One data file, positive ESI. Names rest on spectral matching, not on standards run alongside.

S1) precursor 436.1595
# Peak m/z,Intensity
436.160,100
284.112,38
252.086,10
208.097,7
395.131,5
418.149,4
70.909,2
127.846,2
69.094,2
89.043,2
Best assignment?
Formula only (level 4): ion C21H26NO9+; adduct uncertain. Eluted at 193 s.

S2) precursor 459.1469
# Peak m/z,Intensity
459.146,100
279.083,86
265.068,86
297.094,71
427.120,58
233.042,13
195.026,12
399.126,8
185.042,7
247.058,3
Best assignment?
Ion C18H28NaO12+, likely [M+Na]+ of C18H28O12; structure open. Likely class: Prenol lipids. Estimated probability 0.99. Eluted at 193 s.

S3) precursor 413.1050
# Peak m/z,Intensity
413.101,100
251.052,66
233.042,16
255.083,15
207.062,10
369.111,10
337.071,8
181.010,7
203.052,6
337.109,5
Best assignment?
[M+Na]+, C16H22O11, C=CC1C(OC2OC(CO)C(O)C(O)C2O)OC=C(C(=O)O)C1CC(=O)O, Secologanoside 7-methyl ester [level 2] Isomers are not excluded. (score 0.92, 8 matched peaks). Eluted at 193 s.

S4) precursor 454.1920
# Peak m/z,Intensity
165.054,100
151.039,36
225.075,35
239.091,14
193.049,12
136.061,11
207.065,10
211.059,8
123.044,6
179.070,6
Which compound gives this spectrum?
Fragments: 239.091 C12H15O5+, 225.075 C11H13O5+, 165.054 C9H9O3+, 151.039 C8H7O3+. Ion C18H32NO12+, likely [M+NH4]+ of C18H28O12; structure open. Likely class: Prenol lipids. Estimated probability 0.99. Eluted at 193 s.
Possible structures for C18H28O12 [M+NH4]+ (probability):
  Alpigenoside, COC(=O)CC1C(C(=O)OC)=COC(OC2OC(CO)C(O)C(O)C2O)C1C(C)O: 0.15
  COC1OC(OC2OC(CO)C(O)C(O)C2O)C2C(=C1OC(C)=O)CC(O)C2(C)O: 0.07
  something else: 0.78

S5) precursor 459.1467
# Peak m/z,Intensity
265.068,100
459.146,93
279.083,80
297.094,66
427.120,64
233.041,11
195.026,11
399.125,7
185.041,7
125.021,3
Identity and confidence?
Ion C18H28NaO12+, likely [M+Na]+ of C18H28O12; structure open. Estimated probability 0.99. Eluted at 194 s.

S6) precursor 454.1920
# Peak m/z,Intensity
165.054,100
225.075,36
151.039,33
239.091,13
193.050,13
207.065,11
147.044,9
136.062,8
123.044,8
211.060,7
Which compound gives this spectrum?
Fragments: 225.075 C11H13O5+, 165.054 C9H9O3+, 151.039 C8H7O3+. Ion C18H32NO12+, likely [M+NH4]+ of C18H28O12; structure open. Likely class: Prenol lipids. Estimated probability 0.99. Eluted at 194 s.
Possible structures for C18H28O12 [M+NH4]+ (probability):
  Alpigenoside, COC(=O)CC1C(C(=O)OC)=COC(OC2OC(CO)C(O)C(O)C2O)C1C(C)O: 0.15
  COC1OC(OC2OC(CO)C(O)C(O)C2O)C2C(=C1OC(C)=O)CC(O)C2(C)O: 0.07
  something else: 0.78

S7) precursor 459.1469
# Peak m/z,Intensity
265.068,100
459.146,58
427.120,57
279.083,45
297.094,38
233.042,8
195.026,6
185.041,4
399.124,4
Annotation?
Ion C18H28NaO12+, likely [M+Na]+ of C18H28O12; structure open. Estimated probability 0.99. Eluted at 195 s.

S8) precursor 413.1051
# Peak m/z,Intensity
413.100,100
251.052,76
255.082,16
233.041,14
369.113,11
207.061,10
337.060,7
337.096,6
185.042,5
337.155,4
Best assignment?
Losses: C6H10O5 (an anhydrohexose) to 251.052, C6H12O6 (a hexose) to 233.041. Secologanoside 7-methyl ester, C16H22O11, [M+Na]+, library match (level 2). SMILES C=CC1C(OC2OC(CO)C(O)C(O)C2O)OC=C(C(=O)O)C1CC(=O)O No standard was run, so an isomer is possible. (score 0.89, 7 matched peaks). Eluted at 195 s.

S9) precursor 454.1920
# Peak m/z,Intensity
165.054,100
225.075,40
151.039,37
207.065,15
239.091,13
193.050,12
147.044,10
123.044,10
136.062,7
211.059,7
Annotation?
Ion C18H32NO12+, likely [M+NH4]+ of C18H28O12; structure open. Estimated probability 0.99. Eluted at 195 s.
Possible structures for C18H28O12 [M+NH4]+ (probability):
  Alpigenoside, COC(=O)CC1C(C(=O)OC)=COC(OC2OC(CO)C(O)C(O)C2O)C1C(C)O: 0.15
  COC1OC(OC2OC(CO)C(O)C(O)C2O)C2C(=C1OC(C)=O)CC(O)C2(C)O: 0.07
  something else: 0.78

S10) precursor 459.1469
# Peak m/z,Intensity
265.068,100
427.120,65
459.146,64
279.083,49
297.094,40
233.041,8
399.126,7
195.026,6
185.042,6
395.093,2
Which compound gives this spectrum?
Ion C18H28NaO12+, likely [M+Na]+ of C18H28O12; structure open. Estimated probability 0.99. Eluted at 196 s.

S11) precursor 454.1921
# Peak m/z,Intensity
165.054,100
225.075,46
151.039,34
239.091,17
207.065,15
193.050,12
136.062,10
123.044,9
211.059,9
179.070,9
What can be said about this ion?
Ion C18H32NO12+, likely [M+NH4]+ of C18H28O12; structure open. Likely class: Prenol lipids. Estimated probability 0.99. Eluted at 196 s.
Possible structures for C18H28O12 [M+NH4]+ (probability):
  Alpigenoside, COC(=O)CC1C(C(=O)OC)=COC(OC2OC(CO)C(O)C(O)C2O)C1C(C)O: 0.15
  COC1OC(OC2OC(CO)C(O)C(O)C2O)C2C(=C1OC(C)=O)CC(O)C2(C)O: 0.07
  something else: 0.78

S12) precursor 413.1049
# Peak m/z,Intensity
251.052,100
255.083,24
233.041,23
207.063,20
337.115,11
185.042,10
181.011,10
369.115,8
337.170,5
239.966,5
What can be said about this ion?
Secologanoside 7-methyl ester, C16H22O11, [M+Na]+, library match (level 2). SMILES C=CC1C(OC2OC(CO)C(O)C(O)C2O)OC=C(C(=O)O)C1CC(=O)O Stereochemistry is not determined. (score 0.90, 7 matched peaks). Eluted at 196 s.

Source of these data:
Species: Olea europaea
Acquired on: Orbitrap Fusion
Sample: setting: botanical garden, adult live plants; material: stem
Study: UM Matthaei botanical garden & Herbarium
